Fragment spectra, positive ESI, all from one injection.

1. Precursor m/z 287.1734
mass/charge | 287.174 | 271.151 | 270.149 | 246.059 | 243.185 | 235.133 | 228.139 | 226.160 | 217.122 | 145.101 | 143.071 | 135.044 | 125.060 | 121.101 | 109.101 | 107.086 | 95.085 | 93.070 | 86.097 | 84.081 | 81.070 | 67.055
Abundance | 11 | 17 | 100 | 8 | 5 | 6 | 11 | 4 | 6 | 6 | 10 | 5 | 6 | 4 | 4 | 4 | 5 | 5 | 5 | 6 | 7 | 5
label | C17H23N2O2+ precursor | - | C17H20NO2+ (NH3 lost) | - | C16H23N2+ (CO2 lost) | - | C15H18NO+ (C2H5NO lost) | C16H20N+ (CH3NO2 lost) | C14H17O2+ (C3H6N2 lost) | C11H13+ (C6H10N2O2 lost) | - | C8H7O2+ (C9H16N2 lost) | C7H9O2+ (C10H14N2 lost) | - | C8H13+ (C9H10N2O2 lost) | C8H11+ (C9H12N2O2 lost) | C7H11+ (C10H12N2O2 lost) | C7H9+ (C10H14N2O2 lost) | C5H12N+ | C5H10N+ | C6H9+ | C5H7+
-> Ion C17H23N2O2+, likely [M+H]+ of C17H22N2O2; structure open. Estimated probability 0.92. tR 3.4 min.

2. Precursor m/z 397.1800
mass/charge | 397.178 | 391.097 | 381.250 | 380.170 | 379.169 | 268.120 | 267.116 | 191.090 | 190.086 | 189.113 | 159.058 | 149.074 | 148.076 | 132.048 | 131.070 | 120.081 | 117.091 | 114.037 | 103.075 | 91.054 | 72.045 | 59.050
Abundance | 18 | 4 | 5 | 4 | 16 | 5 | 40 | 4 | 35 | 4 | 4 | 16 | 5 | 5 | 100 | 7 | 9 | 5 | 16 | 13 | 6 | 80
label | C19H29N2O5S+ precursor | - | - | - | C19H27N2O4S+ (H2O lost) | - | C13H19N2O2S+ (C6H10O3 lost) | - | C11H12NO2+ | C9H17O4+ | - | C5H13N2OS+ | C9H10NO+ | C5H10NOS+ | C6H11O3+ | C8H10N+ | C6H13O2+ | C5H8NS+ | C5H11O2+ | C7H7+ | C3H6NO+ | C3H7O+
-> Ion C19H29N2O5S+, likely [M+H]+ of C19H28N2O5S; structure open. Estimated probability 0.94. tR 3.4 min.
Ranked candidates for C19H28N2O5S [M+H]+: CC(C)(CO)C(O)C(=O)NCCC(=O)NCCSC(=O)Cc1ccccc1 (in silico) 21%; none of these 79%

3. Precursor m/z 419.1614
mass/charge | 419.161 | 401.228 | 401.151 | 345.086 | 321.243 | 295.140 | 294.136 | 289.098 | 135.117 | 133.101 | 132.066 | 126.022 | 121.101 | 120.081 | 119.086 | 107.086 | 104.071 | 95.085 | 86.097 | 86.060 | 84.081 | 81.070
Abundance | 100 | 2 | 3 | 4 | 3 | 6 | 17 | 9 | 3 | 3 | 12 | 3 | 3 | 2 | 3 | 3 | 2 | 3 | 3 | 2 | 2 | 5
label | C19H28N2NaO5S+ precursor | - | C19H26N2NaO4S+ (H2O lost) | C15H18N2NaO4S+ (C4H10O lost) | - | - | - | C13H18N2NaO2S+ (C6H10O3 lost) | C10H15+ | C10H13+ | C5H10NO3+ | C2H8NO3S+ | - | C8H10N+ | C9H11+ | C8H11+ | C4H10NO2+ | C7H11+ | C5H12N+ | C4H8NO+ | C5H10N+ | C6H9+
-> Ion C19H28N2NaO5S+, likely [M+Na]+ of C19H28N2O5S; structure open. This ion alone may not settle the call. Estimated probability 0.92. tR 3.4 min.

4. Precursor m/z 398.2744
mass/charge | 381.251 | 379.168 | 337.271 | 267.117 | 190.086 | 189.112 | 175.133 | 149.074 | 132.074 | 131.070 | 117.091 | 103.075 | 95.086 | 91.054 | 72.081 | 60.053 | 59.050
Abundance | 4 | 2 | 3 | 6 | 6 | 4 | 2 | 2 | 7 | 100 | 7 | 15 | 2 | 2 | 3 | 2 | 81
label | C18H37O8+ (NH3 lost) | - | - | - | C11H12NO2+ | C9H17O4+ | - | - | - | C6H11O3+ | C6H13O2+ | C5H11O2+ | - | - | - | - | C3H7O+
-> Ion C18H40NO8+, likely [M+NH4]+ of C18H36O8; structure open. Class: Organooxygen compounds. Estimated probability 0.98. tR 3.4 min.
Ranked candidates for C18H36O8 [M+NH4]+: CC(O)COC(C)COC(C)COC(C)COC(C)COC(C)C(=O)O (in silico) 20%; CC(O)COC(C)COC(C)COC(C)C(=O)OC(C)COC(C)CO 3%; none of these 77%

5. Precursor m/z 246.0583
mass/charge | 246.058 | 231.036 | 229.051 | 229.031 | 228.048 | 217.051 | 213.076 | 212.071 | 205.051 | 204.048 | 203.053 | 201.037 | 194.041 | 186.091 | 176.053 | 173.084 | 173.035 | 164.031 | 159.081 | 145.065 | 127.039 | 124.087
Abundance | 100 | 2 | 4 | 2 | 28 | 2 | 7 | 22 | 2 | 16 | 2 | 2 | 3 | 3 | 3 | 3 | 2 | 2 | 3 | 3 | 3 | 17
label | C13H12NO2S+ precursor | - | - | C13H9O2S+ (NH3 lost) | C13H10NOS+ (H2O lost) | - | - | C13H10NO2+ (H2S lost) | - | C11H10NOS+ (C2H2O lost) | C12H11OS+ (HNCO lost) | C12H9OS+ (CH3NO lost) | - | C12H12NO+ (COS lost) | C10H10NS+ (C3H2O2 lost) | - | - | - | C11H11O+ (C2HNOS lost) | C10H9O+ (C3H3NOS lost) | - | -
-> Ion C13H12NO2S+, likely [M+H]+ of C13H11NO2S; structure open. Estimated probability 0.96. tR 3.4 min.

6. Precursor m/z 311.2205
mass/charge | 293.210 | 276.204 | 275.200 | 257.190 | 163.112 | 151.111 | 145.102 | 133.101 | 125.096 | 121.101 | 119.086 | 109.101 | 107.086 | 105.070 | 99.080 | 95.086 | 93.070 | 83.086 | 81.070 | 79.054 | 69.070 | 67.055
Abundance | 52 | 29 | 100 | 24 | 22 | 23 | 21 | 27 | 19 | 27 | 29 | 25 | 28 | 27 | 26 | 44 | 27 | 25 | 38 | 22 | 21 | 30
label | C18H29O3+ (H2O lost) | - | C18H27O2+ (2 H2O lost) | C18H25O+ (3 H2O lost) | C11H15O+ (C7H16O3 lost) | C10H15O+ (C8H16O3 lost) | C11H13+ (C7H18O4 lost) | C10H13+ (C8H18O4 lost) | C8H13O+ (C10H18O3 lost) | - | C9H11+ (C9H20O4 lost) | C8H13+ | C8H11+ | C8H9+ | C6H11O+ | C7H11+ | C7H9+ | C6H11+ | C6H9+ | C6H7+ | C5H9+ | C5H7+
-> Level 4: C18H31O4+. tR 3.4 min.

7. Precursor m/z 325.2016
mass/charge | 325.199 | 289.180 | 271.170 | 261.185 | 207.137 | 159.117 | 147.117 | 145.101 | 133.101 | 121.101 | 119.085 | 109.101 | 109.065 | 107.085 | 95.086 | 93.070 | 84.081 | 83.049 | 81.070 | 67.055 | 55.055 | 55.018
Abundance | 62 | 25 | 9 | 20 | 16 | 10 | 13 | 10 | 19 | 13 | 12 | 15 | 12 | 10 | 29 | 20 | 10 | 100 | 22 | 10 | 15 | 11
label | C18H29O5+ precursor | C18H25O3+ (2 H2O lost) | C18H23O2+ (3 H2O lost) | - | - | C12H15+ (C6H14O5 lost) | C11H15+ (C7H14O5 lost) | C11H13+ (C7H16O5 lost) | C10H13+ (C8H16O5 lost) | - | C9H11+ | C8H13+ | C7H9O+ | C8H11+ | C7H11+ | C7H9+ | - | C5H7O+ | C6H9+ | C5H7+ | C4H7+ | -
-> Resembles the [M+H-H2O]+ spectrum of FA 18:2;O3 (m/z 311.2217); the precursor differs by +O -H2. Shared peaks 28, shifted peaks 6. Ion formula C18H29O5+. The link is tentative. tR 3.5 min.

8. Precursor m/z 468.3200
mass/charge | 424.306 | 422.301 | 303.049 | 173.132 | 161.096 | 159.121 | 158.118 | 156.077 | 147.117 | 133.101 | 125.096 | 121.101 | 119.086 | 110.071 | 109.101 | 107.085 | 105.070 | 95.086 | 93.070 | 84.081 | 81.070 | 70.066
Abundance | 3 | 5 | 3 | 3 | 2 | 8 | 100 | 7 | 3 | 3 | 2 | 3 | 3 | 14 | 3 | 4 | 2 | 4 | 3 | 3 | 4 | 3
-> Unassigned. tR 3.5 min.

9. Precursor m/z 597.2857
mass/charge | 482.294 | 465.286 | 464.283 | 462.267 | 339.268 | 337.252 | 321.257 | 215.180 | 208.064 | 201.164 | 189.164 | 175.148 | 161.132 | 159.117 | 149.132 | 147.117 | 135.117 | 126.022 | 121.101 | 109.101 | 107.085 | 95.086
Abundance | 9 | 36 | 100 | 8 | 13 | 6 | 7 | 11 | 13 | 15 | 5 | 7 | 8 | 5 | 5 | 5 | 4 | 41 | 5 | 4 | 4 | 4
label | C23H48NO5S2+ (C3HNO4 lost) | - | - | - | C24H35O+ | - | - | C16H23+ | C7H14NO4S+ | C15H21+ | C14H21+ | C13H19+ | C12H17+ | C12H15+ | C11H17+ | C11H15+ | C10H15+ | C2H8NO3S+ | - | - | - | C7H11+
-> [M+NH4]+ of C26H45NO9S2: Taurochenodeoxycholic acid 3-sulfate, CC(CCC(=O)NCCS(=O)(=O)O)C1CCC2C3C(O)CC4CC(OS(=O)(=O)O)CCC4(C)C3CCC12C, or an isomer much like it. Class: Steroids and steroid derivatives. Estimated probability 0.90. tR 3.6 min.
Ranked candidates for C26H45NO9S2 [M+NH4]+: Taurochenodeoxycholic acid 3-sulfate, CC(CCC(=O)NCCS(=O)(=O)O)C1CCC2C3C(O)CC4CC(OS(=O)(=O)O)CCC4(C)C3CCC12C 38%; Taurochenodeoxycholic acid 7-sulfate, CC(CCC(=O)NCCS(=O)(=O)O)C1CCC2C3C(OS(=O)(=O)O)CC4CC(O)CCC4(C)C3CCC12C 12%; taurodeoxycholic acid 3-sulfate, CC(CCC(=O)NCCS(=O)(=O)O)C1CCC2C3CCC4CC(OS(=O)(=O)O)CCC4(C)C3CC(O)C12C 9%; none of these 41%

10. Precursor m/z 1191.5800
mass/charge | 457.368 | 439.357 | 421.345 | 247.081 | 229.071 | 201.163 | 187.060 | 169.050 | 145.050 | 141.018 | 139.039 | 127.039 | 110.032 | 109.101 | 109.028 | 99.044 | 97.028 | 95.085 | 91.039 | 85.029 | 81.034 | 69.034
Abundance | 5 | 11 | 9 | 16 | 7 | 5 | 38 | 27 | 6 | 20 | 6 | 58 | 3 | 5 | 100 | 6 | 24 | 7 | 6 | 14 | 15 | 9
label | C30H49O3+ | C30H47O2+ | C30H45O+ | C10H15O7+ | C10H13O6+ | C15H21+ | C8H11O5+ | C8H9O4+ | C6H9O4+ | C6H5O4+ | C7H7O3+ | C6H7O3+ | - | C8H13+ | C6H5O2+ | C5H7O2+ | C5H5O2+ | C7H11+ | C3H7O3+ | C4H5O2+ | C5H5O+ | C4H5O+
-> Ion formula C57H91O26+; adduct and structure open. Class: Organooxygen compounds. Estimated probability 0.98. tR 3.6 min.

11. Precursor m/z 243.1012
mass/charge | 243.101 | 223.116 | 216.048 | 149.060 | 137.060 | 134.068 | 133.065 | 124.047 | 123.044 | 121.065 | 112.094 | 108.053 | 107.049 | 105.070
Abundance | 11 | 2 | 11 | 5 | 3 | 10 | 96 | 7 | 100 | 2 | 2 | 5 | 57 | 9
label | C15H15O3+ precursor | - | - | C9H9O2+ (C6H6O lost) | C8H9O2+ (C7H6O lost) | - | C9H9O+ (C6H6O2 lost) | - | C7H7O2+ (C8H8O lost) | C8H9O+ (C7H6O2 lost) | - | - | C7H7O+ hydroxybenzyl | C8H9+ (C7H6O3 lost)
-> Equol, C15H14O3, [M+H]+, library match (level 2). SMILES C1Oc2cc(O)ccc2CC1c1ccc(O)cc1. Class: Isoflavonoids. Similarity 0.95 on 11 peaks. tR 3.7 min.

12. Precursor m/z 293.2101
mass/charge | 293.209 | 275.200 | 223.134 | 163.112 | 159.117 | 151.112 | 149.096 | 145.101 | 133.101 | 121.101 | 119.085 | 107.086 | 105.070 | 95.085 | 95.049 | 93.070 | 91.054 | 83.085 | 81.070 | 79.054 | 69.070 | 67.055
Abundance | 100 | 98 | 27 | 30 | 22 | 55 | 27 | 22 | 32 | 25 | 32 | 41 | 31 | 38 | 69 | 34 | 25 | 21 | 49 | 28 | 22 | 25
label | C18H29O3+ precursor | C18H27O2+ (H2O lost) | C13H19O3+ (C5H10 lost) | C11H15O+ (C7H14O2 lost) | C12H15+ (C6H14O3 lost) | C10H15O+ (C8H14O2 lost) | C10H13O+ (C8H16O2 lost) | C11H13+ (C7H16O3 lost) | C10H13+ (C8H16O3 lost) | - | C9H11+ (C9H18O3 lost) | C8H11+ (C10H18O3 lost) | C8H9+ (C10H20O3 lost) | C7H11+ (C11H18O3 lost) | C6H7O+ (C12H22O2 lost) | C7H9+ | C7H7+ | C6H11+ | C6H9+ | C6H7+ | C5H9+ | C5H7+
-> Ion formula C18H29O3+; adduct and structure open. Estimated probability 1.00. tR 3.7 min.

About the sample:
Sample origin: Mus musculus
Acquired on: Q Exactive
Preparation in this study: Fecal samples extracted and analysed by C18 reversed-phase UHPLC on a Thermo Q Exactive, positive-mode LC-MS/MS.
Method: C18 RP UHPLC, Q Exactive, positive mode
Strain: C57BL/6N
Medium: regular chow diet
Time: day 2 of sleep disruption
Latitude and longitude as deposited: 42.06 N, 87.67 W
Material: feces
Treatment: control (no sleep disruption)
Dataset: ONR MouseStudy
Repository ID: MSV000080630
